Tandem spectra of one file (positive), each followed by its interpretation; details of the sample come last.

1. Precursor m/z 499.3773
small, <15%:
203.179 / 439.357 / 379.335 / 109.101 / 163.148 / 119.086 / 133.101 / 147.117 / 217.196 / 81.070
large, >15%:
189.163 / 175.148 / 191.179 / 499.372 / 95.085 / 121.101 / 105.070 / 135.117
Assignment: Ion formula C32H51O4+; adduct and structure open. Likely class: Prenol lipids. Confidence 1.00. Eluted at 491 s.
Peaks: 81.070 C6H9+; 95.085 C7H11+; 105.070 C8H9+; 109.101 C8H13+; 119.086 C9H11+; 121.101 C9H13+; 133.101 C10H13+; 135.117 C10H15+; 147.117 C11H15+; 163.148 C12H19+; 175.148 C13H19+; 189.163 C14H21+; 191.179 C14H23+; 203.179 C15H23+; 217.196 C16H25+; 379.335 C28H43+; 439.357 C30H47O2+ loss of C2H4O2; 499.372 C32H51O4+ precursor

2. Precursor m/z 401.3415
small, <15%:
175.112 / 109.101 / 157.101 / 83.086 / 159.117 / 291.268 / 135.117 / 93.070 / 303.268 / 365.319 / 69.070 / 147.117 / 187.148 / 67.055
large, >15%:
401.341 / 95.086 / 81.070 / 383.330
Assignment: Ion formula C27H45O2+; adduct and structure open. Confidence 1.00. Eluted at 531 s.
Peaks: 67.055 C5H7+; 69.070 C5H9+; 81.070 C6H9+; 83.086 C6H11+; 93.070 C7H9+; 95.086 C7H11+; 109.101 C8H13+; 135.117 C10H15+; 147.117 C11H15+; 157.101 C12H13+; 159.117 C12H15+; 175.112 C12H15O+; 187.148 C14H19+; 291.268 C20H35O+; 303.268 C21H35O+ loss of C6H10O; 383.330 C27H43O+ loss of H2O; 401.341 C27H45O2+ precursor

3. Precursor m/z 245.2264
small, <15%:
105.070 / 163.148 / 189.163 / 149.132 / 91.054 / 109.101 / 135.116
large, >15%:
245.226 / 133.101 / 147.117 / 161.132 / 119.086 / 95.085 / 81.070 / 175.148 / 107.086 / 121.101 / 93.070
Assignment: Ion formula C18H29+; adduct and structure open. Confidence 1.00. Eluted at 475 s.
Peaks: 81.070 C6H9+; 91.054 C7H7+; 93.070 C7H9+; 95.085 C7H11+; 105.070 C8H9+; 107.086 C8H11+; 109.101 C8H13+; 119.086 C9H11+; 121.101 C9H13+; 133.101 C10H13+; 135.116 C10H15+; 147.117 C11H15+ loss of C7H14; 149.132 C11H17+ loss of C7H12; 161.132 C12H17+ loss of C6H12; 163.148 C12H19+ loss of C6H10; 175.148 C13H19+ loss of C5H10; 189.163 C14H21+ loss of C4H8; 245.226 C18H29+ precursor

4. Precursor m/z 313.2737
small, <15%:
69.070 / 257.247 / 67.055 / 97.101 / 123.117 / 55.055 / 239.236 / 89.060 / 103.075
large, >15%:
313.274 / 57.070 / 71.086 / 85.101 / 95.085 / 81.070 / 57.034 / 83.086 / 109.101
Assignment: Ion formula C19H37O3+; adduct and structure open. Confidence 1.00. Eluted at 460 s.
Peaks: 55.055 C4H7+; 57.034 C3H5O+; 57.070 C4H9+; 67.055 C5H7+; 69.070 C5H9+; 71.086 C5H11+; 81.070 C6H9+; 83.086 C6H11+; 85.101 C6H13+; 95.085 C7H11+; 97.101 C7H13+; 103.075 C5H11O2+; 109.101 C8H13+; 123.117 C9H15+; 239.236 C16H31O+ loss of C3H6O2; 257.247 C16H33O2+ loss of C3H4O; 313.274 C19H37O3+ precursor

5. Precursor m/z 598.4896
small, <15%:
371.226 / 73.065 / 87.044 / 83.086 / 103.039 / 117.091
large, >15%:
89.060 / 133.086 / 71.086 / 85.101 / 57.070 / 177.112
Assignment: C31H68NO9+; most likely C31H64O9 as [M+NH4]+. No structure assigned. Confidence 0.99. Eluted at 457 s.
Peaks: 57.070 C4H9+; 71.086 C5H11+; 73.065 C4H9O+; 83.086 C6H11+; 85.101 C6H13+; 87.044 C4H7O2+; 103.039 C4H7O3+; 117.091 C6H13O2+; 371.226 C16H35O9+
Chance of each structure for C31H64O9 [M+NH4]+: CCCCCCCCCCCCCCCOCCOCCOCCOCCOCCOCCOCCOCCO 0.30; not listed 0.70

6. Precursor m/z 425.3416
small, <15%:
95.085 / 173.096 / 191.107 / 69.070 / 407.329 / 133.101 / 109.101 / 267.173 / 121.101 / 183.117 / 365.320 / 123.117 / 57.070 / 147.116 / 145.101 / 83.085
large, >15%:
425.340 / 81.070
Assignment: Ion formula C29H45O2+; adduct and structure open. Confidence 0.98. Eluted at 524 s.
Peaks: 57.070 C4H9+; 69.070 C5H9+; 81.070 C6H9+; 83.085 C6H11+; 95.085 C7H11+; 109.101 C8H13+; 121.101 C9H13+; 123.117 C9H15+; 133.101 C10H13+; 145.101 C11H13+; 147.116 C11H15+; 173.096 C12H13O+; 183.117 C14H15+; 191.107 C12H15O2+; 267.173 C19H23O+; 365.320 C27H41+ loss of C2H4O2; 425.340 C29H45O2+ precursor

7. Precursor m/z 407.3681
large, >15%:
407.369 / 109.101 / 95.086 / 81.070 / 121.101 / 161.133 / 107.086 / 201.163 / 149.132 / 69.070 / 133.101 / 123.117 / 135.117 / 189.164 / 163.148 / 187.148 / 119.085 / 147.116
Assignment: Ion formula C30H47+; adduct and structure open. Confidence 0.97. Eluted at 516 s.
Peaks: 69.070 C5H9+; 81.070 C6H9+; 95.086 C7H11+; 107.086 C8H11+; 109.101 C8H13+; 119.085 C9H11+; 121.101 C9H13+; 123.117 C9H15+; 133.101 C10H13+; 135.117 C10H15+; 147.116 C11H15+; 149.132 C11H17+; 161.133 C12H17+; 163.148 C12H19+; 187.148 C14H19+; 189.164 C14H21+; 201.163 C15H21+; 407.369 C30H47+ precursor

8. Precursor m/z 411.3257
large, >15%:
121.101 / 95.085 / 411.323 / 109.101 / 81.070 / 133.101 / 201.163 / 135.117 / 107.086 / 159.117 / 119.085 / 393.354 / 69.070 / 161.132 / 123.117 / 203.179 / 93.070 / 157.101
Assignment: Unknown. Eluted at 496 s.

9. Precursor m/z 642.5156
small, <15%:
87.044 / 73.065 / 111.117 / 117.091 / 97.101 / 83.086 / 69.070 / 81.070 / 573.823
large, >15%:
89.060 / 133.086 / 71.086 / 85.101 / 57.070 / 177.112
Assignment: C33H72NO10+; most likely C33H68O10 as [M+NH4]+. No structure assigned. Likely class: Organooxygen compounds. Confidence 0.97. Eluted at 454 s.
Peaks: 57.070 C4H9+; 69.070 C5H9+; 71.086 C5H11+; 73.065 C4H9O+; 81.070 C6H9+; 83.086 C6H11+; 85.101 C6H13+; 87.044 C4H7O2+; 89.060 C4H9O2+; 97.101 C7H13+; 111.117 C8H15+; 117.091 C6H13O2+; 133.086 C6H13O3+; 177.112 C8H17O4+
Chance of each structure for C33H68O10 [M+NH4]+: CCCCCCCCCCCCCCCOCCOCCOCCOCCOCCOCCOCCOCCOCCO 0.30; not listed 0.70

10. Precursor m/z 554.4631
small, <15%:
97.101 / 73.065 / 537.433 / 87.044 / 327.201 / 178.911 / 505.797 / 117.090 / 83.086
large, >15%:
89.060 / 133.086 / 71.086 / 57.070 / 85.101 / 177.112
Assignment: C29H64NO8+; most likely C29H60O8 as [M+NH4]+. No structure assigned. Confidence 0.99. Eluted at 496 s.
Peaks: 57.070 C4H9+; 71.086 C5H11+; 73.065 C4H9O+; 83.086 C6H11+; 85.101 C6H13+; 87.044 C4H7O2+; 97.101 C7H13+; 117.090 C6H13O2+; 327.201 C14H31O8+
Chance of each structure for C29H60O8 [M+NH4]+: CCCCCCCCCCCCCCCOCCOCCOCCOCCOCCOCCOCCO 0.30; not listed 0.70

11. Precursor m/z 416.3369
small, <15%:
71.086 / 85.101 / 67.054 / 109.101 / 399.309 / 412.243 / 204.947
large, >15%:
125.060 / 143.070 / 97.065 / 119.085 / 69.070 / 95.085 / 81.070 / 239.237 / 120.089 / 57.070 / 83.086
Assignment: Ion formula C23H46NO5+; adduct and structure open. Confidence 1.00. Eluted at 506 s.
Peaks: 57.070 C4H9+; 67.054 C5H7+; 69.070 C5H9+; 71.086 C5H11+; 81.070 C6H9+; 83.086 C6H11+; 85.101 C6H13+; 95.085 C7H11+; 97.065 C6H9O+; 109.101 C8H13+; 119.085 C9H11+; 125.060 C7H9O2+; 143.070 C7H11O3+; 239.237 C16H31O+; 399.309 C23H43O5+ loss of NH3

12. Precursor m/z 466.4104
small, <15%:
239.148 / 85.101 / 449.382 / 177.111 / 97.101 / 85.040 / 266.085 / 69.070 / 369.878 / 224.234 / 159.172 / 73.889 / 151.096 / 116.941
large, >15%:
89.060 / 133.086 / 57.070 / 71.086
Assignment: C25H56NO6+; most likely C25H52O6 as [M+NH4]+. No structure assigned. Confidence 0.95. Eluted at 501 s.
Peaks: 57.070 C4H9+; 69.070 C5H9+; 71.086 C5H11+; 85.101 C6H13+; 97.101 C7H13+; 151.096 C6H15O4+; 239.148 C10H23O6+
Chance of each structure for C25H52O6 [M+NH4]+: CCCCCCCCCCCCCCCOCCOCCOCCOCCOCCO 0.30; not listed 0.70

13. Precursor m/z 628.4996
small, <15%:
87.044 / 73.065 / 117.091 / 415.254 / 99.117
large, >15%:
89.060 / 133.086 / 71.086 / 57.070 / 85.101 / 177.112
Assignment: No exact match. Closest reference: Polidocanol, CCCCCCCCCCCCOCCOCCOCCOCCOCCOCCOCCOCCOCCO ([M+NH4]+ 600.4681), shifted by +28.0313 (+C2H4). That gives C32H66O10 ([M+NH4]+). Suggests C2H4 more (chain two carbons longer, or two methyls). The formula is firmer than the structure. Eluted at 456 s.
Peaks: 57.070 C4H9+; 71.086 C5H11+; 73.065 C4H9O+; 85.101 C6H13+; 87.044 C4H7O2+; 89.060 C4H9O2+; 99.117 C7H15+; 117.091 C6H13O2+; 133.086 C6H13O3+; 177.112 C8H17O4+; 415.254 C18H39O10+

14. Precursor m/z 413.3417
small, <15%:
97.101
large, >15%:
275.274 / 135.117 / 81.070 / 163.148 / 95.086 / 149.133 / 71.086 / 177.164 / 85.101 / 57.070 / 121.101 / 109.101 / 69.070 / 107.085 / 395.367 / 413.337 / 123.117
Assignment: Ion formula C28H45O2+; adduct and structure open. Confidence 0.96. Eluted at 520 s.
Peaks: 57.070 C4H9+; 69.070 C5H9+; 71.086 C5H11+; 81.070 C6H9+; 85.101 C6H13+; 95.086 C7H11+; 97.101 C7H13+; 107.085 C8H11+; 109.101 C8H13+; 121.101 C9H13+; 123.117 C9H15+; 135.117 C10H15+; 149.133 C11H17+; 163.148 C12H19+; 177.164 C13H21+; 275.274 C20H35+; 413.337 C28H45O2+ precursor

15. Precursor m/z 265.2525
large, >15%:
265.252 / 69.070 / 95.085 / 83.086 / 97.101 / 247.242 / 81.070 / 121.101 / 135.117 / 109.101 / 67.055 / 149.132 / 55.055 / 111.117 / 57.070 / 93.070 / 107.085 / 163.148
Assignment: Ion formula C18H33O+; adduct and structure open. Likely class: Fatty Acyls. Confidence 1.00. Eluted at 503 s.
Peaks: 55.055 C4H7+; 57.070 C4H9+; 67.055 C5H7+; 69.070 C5H9+; 81.070 C6H9+; 83.086 C6H11+; 93.070 C7H9+; 95.085 C7H11+; 97.101 C7H13+; 107.085 C8H11+; 109.101 C8H13+; 111.117 C8H15+; 121.101 C9H13+; 135.117 C10H15+; 149.132 C11H17+; 163.148 C12H19+; 247.242 C18H31+ loss of H2O; 265.252 C18H33O+ precursor

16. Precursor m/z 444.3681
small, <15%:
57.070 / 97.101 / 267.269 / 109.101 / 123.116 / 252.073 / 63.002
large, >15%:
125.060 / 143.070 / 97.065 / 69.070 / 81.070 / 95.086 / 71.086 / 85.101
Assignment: Ion formula C25H50NO5+; adduct and structure open. Likely class: Fatty Acyls. Confidence 1.00. Eluted at 538 s.
Peaks: 57.070 C4H9+; 69.070 C5H9+; 71.086 C5H11+; 81.070 C6H9+; 85.101 C6H13+; 95.086 C7H11+; 97.065 C6H9O+; 97.101 C7H13+; 109.101 C8H13+; 123.116 C9H15+; 125.060 C7H9O2+; 143.070 C7H11O3+

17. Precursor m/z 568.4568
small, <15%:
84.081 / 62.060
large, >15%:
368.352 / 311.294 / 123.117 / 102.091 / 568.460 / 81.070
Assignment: Ion formula C33H62NO6+; adduct and structure open. Confidence 0.99. Eluted at 487 s.
Peaks: 62.060 C2H8NO+; 81.070 C6H9+; 84.081 C5H10N+; 102.091 C5H12NO+; 123.117 C9H15+; 311.294 C20H39O2+; 368.352 C23H46NO2+; 568.460 C33H62NO6+ precursor

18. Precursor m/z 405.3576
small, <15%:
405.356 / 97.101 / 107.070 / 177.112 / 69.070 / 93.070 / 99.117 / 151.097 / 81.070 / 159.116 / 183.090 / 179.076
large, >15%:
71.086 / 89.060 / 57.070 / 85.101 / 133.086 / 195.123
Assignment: C23H49O5+; most likely C23H48O5 as [M+H]+. No structure assigned. Confidence 0.97. Eluted at 462 s.
Peaks: 57.070 C4H9+; 69.070 C5H9+; 71.086 C5H11+; 81.070 C6H9+; 85.101 C6H13+; 93.070 C7H9+; 97.101 C7H13+; 99.117 C7H15+; 107.070 C4H11O3+; 151.097 C6H15O4+; 159.116 C12H15+; 195.123 C8H19O5+; 405.356 C23H49O5+ precursor
Chance of each structure for C23H48O5 [M+H]+: 2-[2-[2-(2-pentadecoxyethoxy)ethoxy]ethoxy]ethanol, CCCCCCCCCCCCCCCOCCOCCOCCOCCO 0.30; CC(C)CCCC(C)CCCC(C)CCOCCOCCOCCOCCO 0.04; not listed 0.66

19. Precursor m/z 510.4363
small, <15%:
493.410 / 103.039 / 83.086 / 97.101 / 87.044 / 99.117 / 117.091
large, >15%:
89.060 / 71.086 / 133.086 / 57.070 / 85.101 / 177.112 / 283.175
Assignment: C27H60NO7+; most likely C27H56O7 as [M+NH4]+. No structure assigned. Confidence 0.97. Eluted at 457 s.
Peaks: 57.070 C4H9+; 71.086 C5H11+; 83.086 C6H11+; 85.101 C6H13+; 87.044 C4H7O2+; 97.101 C7H13+; 99.117 C7H15+; 103.039 C4H7O3+; 117.091 C6H13O2+; 283.175 C12H27O7+; 493.410 C27H57O7+ loss of NH3
Chance of each structure for C27H56O7 [M+NH4]+: CCCCCCCCCCCCCCCOCCOCCOCCOCCOCCOCCO 0.56; not listed 0.44

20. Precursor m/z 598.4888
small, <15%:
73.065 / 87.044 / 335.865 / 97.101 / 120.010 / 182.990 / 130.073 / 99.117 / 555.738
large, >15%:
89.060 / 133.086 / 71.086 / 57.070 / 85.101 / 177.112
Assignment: C31H68NO9+; most likely C31H64O9 as [M+NH4]+. No structure assigned. Confidence 0.98. Eluted at 495 s.
Peaks: 57.070 C4H9+; 71.086 C5H11+; 73.065 C4H9O+; 85.101 C6H13+; 87.044 C4H7O2+; 97.101 C7H13+; 99.117 C7H15+
Chance of each structure for C31H64O9 [M+NH4]+: CCCCCCCCCCCCCCCOCCOCCOCCOCCOCCOCCOCCOCCO 0.30; not listed 0.70

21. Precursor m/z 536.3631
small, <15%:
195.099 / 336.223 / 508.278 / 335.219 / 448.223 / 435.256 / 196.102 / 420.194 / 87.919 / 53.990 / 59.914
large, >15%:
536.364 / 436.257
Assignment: No confident match or formula. Eluted at 505 s.

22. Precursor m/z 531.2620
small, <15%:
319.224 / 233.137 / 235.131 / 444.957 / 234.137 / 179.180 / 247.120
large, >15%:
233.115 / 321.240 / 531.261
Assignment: Unassigned. Eluted at 455 s.

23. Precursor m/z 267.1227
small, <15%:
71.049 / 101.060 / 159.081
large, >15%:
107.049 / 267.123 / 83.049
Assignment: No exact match. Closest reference: Phomopsolid B, CC=C(C)C(=O)OC1C=CC(=O)OC1C=CC(O)C(C)O ([M+H-H2O]+ 279.1227), shifted by -12.0000 (-C). That gives C14H19O5+. The formula is firmer than the structure. Eluted at 479 s.
Peaks: 71.049 C4H7O+; 83.049 C5H7O+; 101.060 C5H9O2+; 107.049 C7H7O+; 267.123 C14H19O5+ precursor

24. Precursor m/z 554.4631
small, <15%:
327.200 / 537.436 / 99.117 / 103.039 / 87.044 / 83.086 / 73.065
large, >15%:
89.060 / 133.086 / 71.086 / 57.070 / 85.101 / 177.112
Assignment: C29H64NO8+; most likely C29H60O8 as [M+NH4]+. No structure assigned. Confidence 0.99. Eluted at 458 s.
Peaks: 57.070 C4H9+; 71.086 C5H11+; 73.065 C4H9O+; 83.086 C6H11+; 85.101 C6H13+; 87.044 C4H7O2+; 99.117 C7H15+; 103.039 C4H7O3+; 537.436 C29H61O8+ loss of NH3
Chance of each structure for C29H60O8 [M+NH4]+: CCCCCCCCCCCCCCCOCCOCCOCCOCCOCCOCCOCCO 0.30; not listed 0.70

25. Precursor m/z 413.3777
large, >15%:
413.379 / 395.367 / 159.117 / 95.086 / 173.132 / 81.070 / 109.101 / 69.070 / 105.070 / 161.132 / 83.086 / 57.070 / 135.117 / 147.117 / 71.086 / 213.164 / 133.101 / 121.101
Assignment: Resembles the [M+H-H2O]+ spectrum of 7alpha-Hydroxycholesterol (CC(C)CCCC(C)C1CCC2C3C(O)C=C4CC(O)CCC4(C)C3CCC12C, m/z 385.3465); the precursor differs by +C2H4. Ion formula C29H49O+. Eluted at 514 s.
Peaks: 57.070 C4H9+; 69.070 C5H9+; 71.086 C5H11+; 81.070 C6H9+; 83.086 C6H11+; 95.086 C7H11+; 105.070 C8H9+; 109.101 C8H13+; 121.101 C9H13+; 133.101 C10H13+; 135.117 C10H15+; 147.117 C11H15+; 159.117 C12H15+; 161.132 C12H17+; 173.132 C13H17+; 213.164 C16H21+; 395.367 C29H47+ loss of H2O; 413.379 C29H49O+ precursor

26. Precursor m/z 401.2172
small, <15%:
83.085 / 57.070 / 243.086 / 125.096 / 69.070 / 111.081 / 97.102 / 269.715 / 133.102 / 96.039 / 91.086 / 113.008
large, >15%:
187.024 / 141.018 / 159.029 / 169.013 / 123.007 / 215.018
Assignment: C20H33O8+; most likely C20H32O8 as [M+H]+. No structure assigned. Likely class: Carboxylic acids and derivatives. Confidence 0.96. Eluted at 452 s.
Peaks: 57.070 C4H9+; 69.070 C5H9+; 83.085 C6H11+; 97.102 C7H13+; 111.081 C7H11O+; 113.008 CH5O6+; 125.096 C8H13O+; 133.102 C10H13+; 141.018 C6H5O4+; 159.029 C6H7O5+; 169.013 C7H5O5+; 187.024 C7H7O6+; 215.018 C8H7O7+; 243.086 C11H15O6+

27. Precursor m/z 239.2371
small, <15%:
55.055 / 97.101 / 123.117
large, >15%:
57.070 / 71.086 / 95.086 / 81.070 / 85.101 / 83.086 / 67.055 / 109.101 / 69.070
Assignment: Ion formula C16H31O+; adduct and structure open. Confidence 1.00. Eluted at 468 s.
Peaks: 55.055 C4H7+; 57.070 C4H9+; 67.055 C5H7+; 69.070 C5H9+; 71.086 C5H11+; 81.070 C6H9+; 83.086 C6H11+; 85.101 C6H13+; 95.086 C7H11+; 97.101 C7H13+; 109.101 C8H13+; 123.117 C9H15+

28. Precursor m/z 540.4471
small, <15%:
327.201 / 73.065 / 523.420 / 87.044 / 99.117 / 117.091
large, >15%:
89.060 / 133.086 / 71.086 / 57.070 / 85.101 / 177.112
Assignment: C28H62NO8+; most likely C28H58O8 as [M+NH4]+. No structure assigned. Confidence 0.99. Eluted at 458 s.
Peaks: 57.070 C4H9+; 71.086 C5H11+; 73.065 C4H9O+; 85.101 C6H13+; 87.044 C4H7O2+; 99.117 C7H15+; 117.091 C6H13O2+; 327.201 C14H31O8+; 523.420 C28H59O8+ loss of NH3
Chance of each structure for C28H58O8 [M+NH4]+: CCCCCCCCCCCCCCOCCOCCOCCOCCOCCOCCOCCO 0.48; not listed 0.52

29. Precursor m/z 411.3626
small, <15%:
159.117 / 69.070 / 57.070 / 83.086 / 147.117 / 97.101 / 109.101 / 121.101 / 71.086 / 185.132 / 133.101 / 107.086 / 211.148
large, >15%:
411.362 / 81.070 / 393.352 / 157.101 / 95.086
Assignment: Ion formula C29H47O+; adduct and structure open. Likely class: Steroids and steroid derivatives. Confidence 1.00. Eluted at 465 s.
Peaks: 57.070 C4H9+; 69.070 C5H9+; 71.086 C5H11+; 81.070 C6H9+; 83.086 C6H11+; 95.086 C7H11+; 97.101 C7H13+; 107.086 C8H11+; 109.101 C8H13+; 121.101 C9H13+; 133.101 C10H13+; 147.117 C11H15+; 157.101 C12H13+; 159.117 C12H15+; 185.132 C14H17+; 211.148 C16H19+; 393.352 C29H45+ loss of H2O; 411.362 C29H47O+ precursor

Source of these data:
Source given for the study: environmental samples
Acquired on: Q Exactive
Preparation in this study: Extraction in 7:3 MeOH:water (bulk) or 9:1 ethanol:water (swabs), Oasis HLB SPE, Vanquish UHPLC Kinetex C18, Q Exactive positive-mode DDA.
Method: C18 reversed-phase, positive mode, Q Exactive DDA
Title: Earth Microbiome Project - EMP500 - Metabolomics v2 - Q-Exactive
